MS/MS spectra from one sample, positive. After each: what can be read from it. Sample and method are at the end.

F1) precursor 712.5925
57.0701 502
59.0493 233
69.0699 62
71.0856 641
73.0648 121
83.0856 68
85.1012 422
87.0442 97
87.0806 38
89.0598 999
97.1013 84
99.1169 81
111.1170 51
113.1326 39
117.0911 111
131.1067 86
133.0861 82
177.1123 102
C38H82NO10+; most likely C38H78O10 as [M+NH4]+. No structure assigned. Likely class: Organooxygen compounds. Estimated probability 0.96. Eluted at 23.3 min.
Assigned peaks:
  131.1067: C7H15O2+
  117.0911: C6H13O2+
  111.1170: C8H15+
  99.1169: C7H15+
  97.1013: C7H13+
  87.0442: C4H7O2+
  85.1012: C6H13+
  83.0856: C6H11+
  73.0648: C4H9O+
  71.0856: C5H11+
  69.0699: C5H9+
  59.0493: C3H7O+
  57.0701: C4H9+
Chance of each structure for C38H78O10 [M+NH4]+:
  CCCCCCCCCCCCCCOCC(C)OCC(C)OCC(C)OCC(C)OCC(C)OCC(C)OCCOCCOCCO: 0.15
  none of these: 0.85

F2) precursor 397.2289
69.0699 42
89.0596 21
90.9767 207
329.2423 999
Unassigned. Eluted at 23.5 min.

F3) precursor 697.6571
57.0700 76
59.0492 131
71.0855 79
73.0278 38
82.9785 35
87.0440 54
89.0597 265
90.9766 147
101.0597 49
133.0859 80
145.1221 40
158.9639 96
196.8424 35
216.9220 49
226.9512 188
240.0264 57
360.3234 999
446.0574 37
The ion is C44H86N2NaO2+. This ion alone may not settle the call. Estimated probability 0.97. Eluted at 23.5 min.
Assigned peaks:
  360.3234: C22H43NNaO+
  145.1221: C8H17O2+
  101.0597: C5H9O2+
  87.0440: C4H7O2+
  71.0855: C5H11+
  59.0492: C3H7O+
  57.0700: C4H9+

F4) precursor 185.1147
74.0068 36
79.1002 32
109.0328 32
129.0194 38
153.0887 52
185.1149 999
Unassigned. Eluted at 23.4 min.

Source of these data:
Instrument: Q Exactive HF
Setting: river, Luxembourg monitoring
Extract: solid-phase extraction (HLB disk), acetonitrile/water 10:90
Material: river surface water
Method: LC-HRMS Q Exactive HF, positive mode
Title: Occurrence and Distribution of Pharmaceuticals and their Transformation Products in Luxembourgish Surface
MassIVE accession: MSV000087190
